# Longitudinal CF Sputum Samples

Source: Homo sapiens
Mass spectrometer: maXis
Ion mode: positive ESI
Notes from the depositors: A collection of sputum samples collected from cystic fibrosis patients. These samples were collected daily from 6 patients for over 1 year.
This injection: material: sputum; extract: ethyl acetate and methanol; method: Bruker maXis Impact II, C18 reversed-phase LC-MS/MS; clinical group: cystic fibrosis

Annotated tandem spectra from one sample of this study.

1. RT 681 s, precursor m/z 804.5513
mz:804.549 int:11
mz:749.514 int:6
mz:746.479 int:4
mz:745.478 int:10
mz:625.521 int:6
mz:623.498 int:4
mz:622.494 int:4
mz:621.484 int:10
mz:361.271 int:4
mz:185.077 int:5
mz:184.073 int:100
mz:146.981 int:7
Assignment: Lipid PC 38:7 (C46H78NO8P, [M+H]+); chains and positions are not fixed. (p = 0.93).
Fragment ions: 804.549: C46H79NO8P+ (precursor); 745.478: C43H70O8P+

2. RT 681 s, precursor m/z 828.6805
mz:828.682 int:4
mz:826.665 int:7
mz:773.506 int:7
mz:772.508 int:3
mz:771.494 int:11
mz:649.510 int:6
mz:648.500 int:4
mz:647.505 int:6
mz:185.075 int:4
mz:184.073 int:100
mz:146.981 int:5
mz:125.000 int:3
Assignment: Ion C48H95NO7P+, likely [M+H]+ of C48H94NO7P; structure open. (p = 0.90)

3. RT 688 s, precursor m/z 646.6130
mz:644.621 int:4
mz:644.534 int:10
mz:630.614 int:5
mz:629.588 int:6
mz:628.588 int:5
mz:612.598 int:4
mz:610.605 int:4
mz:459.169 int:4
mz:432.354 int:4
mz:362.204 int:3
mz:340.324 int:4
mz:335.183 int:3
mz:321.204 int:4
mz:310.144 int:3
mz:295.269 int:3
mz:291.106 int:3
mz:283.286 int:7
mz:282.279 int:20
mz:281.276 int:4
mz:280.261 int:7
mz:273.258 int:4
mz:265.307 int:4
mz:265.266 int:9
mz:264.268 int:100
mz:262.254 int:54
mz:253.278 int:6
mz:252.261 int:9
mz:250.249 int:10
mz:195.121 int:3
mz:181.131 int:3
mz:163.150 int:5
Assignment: Cer 42:3;O2, C42H79NO3, [M+H]+; ceramide by its class-specific fragments. Sum composition; the individual chains are not resolved.
Fragment ions: 282.279: C18H36NO+; 280.261: C18H34NO+; 264.268: C18H34N+

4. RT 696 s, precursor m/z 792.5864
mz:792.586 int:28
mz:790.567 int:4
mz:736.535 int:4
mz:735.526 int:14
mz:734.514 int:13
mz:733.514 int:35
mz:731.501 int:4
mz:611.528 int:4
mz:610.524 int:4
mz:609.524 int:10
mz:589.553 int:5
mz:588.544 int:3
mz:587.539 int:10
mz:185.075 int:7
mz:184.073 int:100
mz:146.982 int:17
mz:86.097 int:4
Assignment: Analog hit: PC 36:1 | [M+Na]+ | delta -18.0106 | -H2O. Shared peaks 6, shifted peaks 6. Ion formula C44H84NNaO7P+. The formula is firmer than the structure.
Fragment ions: 792.586: C44H84NNaO7P+ (precursor); 733.514: C41H75NaO7P+; 609.524: C41H69O3+; 587.539: C39H71O3+; 146.982: C2H5NaO4P+

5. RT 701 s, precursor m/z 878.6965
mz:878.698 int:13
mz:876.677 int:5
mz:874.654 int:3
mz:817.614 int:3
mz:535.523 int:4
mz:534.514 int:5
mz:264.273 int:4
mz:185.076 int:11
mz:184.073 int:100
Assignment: ether phosphatidylcholine; PC O-44:5; C52H96NO7P; [M+H]+.

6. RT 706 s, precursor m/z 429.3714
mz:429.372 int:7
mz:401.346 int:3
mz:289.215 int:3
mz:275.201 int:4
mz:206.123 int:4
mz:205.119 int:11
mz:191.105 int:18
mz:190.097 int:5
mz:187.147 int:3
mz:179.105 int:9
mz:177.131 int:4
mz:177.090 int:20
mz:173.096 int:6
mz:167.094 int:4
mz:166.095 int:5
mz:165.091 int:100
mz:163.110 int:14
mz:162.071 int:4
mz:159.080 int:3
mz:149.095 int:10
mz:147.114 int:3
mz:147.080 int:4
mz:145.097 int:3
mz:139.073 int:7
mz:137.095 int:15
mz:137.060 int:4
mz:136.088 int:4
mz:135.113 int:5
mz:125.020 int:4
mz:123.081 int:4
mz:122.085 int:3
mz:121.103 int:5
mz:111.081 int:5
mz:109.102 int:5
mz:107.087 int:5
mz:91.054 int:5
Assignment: Ion formula C29H49O2+; adduct and structure open. (p = 0.99).
Fragment ions: 429.372: C29H49O2+ (precursor); 191.105: C12H15O2+; 179.105: C11H15O2+; 177.090: C11H13O2+; 173.096: C12H13O+; 165.091: C10H13O2+; 163.110: C11H15O+; 149.095: C10H13O+; 137.095: C9H13O+; 137.060: C8H9O2+; 123.081: C8H11O+; 109.102: C8H13+; 91.054: C7H7+

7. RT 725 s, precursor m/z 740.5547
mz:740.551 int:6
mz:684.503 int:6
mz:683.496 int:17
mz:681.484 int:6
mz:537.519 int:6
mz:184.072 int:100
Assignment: Ion formula C40H80NNaO7P+; adduct and structure open. (p = 0.93).
Fragment ions: 683.496: C37H73NaO7P+

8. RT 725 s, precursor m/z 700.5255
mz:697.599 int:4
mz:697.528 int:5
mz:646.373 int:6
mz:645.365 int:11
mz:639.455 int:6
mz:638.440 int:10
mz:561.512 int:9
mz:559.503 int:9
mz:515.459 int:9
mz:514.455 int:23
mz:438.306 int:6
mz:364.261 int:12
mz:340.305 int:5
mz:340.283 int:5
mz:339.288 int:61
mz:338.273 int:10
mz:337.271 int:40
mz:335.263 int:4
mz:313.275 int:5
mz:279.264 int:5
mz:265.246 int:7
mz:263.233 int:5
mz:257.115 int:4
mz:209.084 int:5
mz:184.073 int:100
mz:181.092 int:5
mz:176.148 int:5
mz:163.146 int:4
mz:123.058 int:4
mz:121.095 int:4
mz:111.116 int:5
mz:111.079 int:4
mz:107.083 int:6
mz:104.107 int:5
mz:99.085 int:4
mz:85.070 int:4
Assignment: Tentative composition C39H75NO7P+. (p = 0.77).
Fragment ions: 340.283: C20H38NO3+; 339.288: C21H39O3+; 111.116: C8H15+; 111.079: C7H11O+

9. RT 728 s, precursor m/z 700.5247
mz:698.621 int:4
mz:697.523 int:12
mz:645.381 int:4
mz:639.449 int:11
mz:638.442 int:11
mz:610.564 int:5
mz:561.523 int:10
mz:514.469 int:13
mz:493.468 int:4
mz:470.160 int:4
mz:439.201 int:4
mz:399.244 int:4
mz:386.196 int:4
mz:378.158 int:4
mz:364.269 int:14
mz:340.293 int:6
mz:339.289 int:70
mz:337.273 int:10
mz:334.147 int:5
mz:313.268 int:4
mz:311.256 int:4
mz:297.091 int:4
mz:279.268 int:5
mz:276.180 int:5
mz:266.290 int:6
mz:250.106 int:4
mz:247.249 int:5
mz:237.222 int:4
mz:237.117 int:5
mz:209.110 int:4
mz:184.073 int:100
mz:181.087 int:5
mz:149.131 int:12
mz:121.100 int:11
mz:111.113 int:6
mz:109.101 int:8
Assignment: Tentative composition C39H75NO7P+. (p = 0.53).
Fragment ions: 561.523: C37H69O3+; 339.289: C21H39O3+; 337.273: C21H37O3+; 311.256: C19H35O3+; 279.268: C19H35O+; 121.100: C9H13+; 109.101: C8H13+

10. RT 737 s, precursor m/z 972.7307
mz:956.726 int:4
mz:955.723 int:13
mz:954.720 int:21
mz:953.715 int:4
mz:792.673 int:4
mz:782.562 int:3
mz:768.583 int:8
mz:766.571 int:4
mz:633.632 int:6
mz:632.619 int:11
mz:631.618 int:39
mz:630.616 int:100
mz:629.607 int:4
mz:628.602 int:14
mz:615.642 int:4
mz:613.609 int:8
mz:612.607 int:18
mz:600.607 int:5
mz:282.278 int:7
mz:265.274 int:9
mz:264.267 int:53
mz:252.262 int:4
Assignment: Ion C54H102NO13+, likely [M+H]+ of C54H101NO13; structure open. (p = 0.96).
Fragment ions: 954.720: C54H100NO12+; 768.583: C40H82NO12+; 630.616: C42H80NO2+; 628.602: C42H78NO2+; 612.607: C42H78NO+; 600.607: C41H78NO+; 282.278: C18H36NO+; 264.267: C18H34N+

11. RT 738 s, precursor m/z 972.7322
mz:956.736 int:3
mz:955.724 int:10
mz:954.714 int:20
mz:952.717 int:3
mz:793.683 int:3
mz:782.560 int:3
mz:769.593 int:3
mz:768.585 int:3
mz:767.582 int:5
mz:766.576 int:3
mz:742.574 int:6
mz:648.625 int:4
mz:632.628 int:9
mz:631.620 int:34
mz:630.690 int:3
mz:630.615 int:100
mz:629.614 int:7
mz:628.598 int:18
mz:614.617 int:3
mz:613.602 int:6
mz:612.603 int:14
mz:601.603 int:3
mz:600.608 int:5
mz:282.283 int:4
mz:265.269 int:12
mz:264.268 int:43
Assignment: Ion C54H102NO13+, likely [M+H]+ of C54H101NO13; structure open. Class: Sphingolipids. (p = 0.96).
Fragment ions: 630.615: C42H80NO2+; 600.608: C41H78NO+; 264.268: C18H34N+

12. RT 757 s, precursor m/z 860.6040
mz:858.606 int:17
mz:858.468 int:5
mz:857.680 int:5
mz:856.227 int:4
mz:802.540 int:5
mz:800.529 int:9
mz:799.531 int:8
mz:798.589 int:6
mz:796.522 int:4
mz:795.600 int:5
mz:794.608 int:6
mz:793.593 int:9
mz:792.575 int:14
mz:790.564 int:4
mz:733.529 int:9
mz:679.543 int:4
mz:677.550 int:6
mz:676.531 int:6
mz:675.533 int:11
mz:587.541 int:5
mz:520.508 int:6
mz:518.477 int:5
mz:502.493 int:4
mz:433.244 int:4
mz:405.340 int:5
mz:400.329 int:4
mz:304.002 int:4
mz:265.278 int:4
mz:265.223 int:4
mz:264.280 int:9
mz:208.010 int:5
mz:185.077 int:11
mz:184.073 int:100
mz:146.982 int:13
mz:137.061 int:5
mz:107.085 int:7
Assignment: Unassigned.
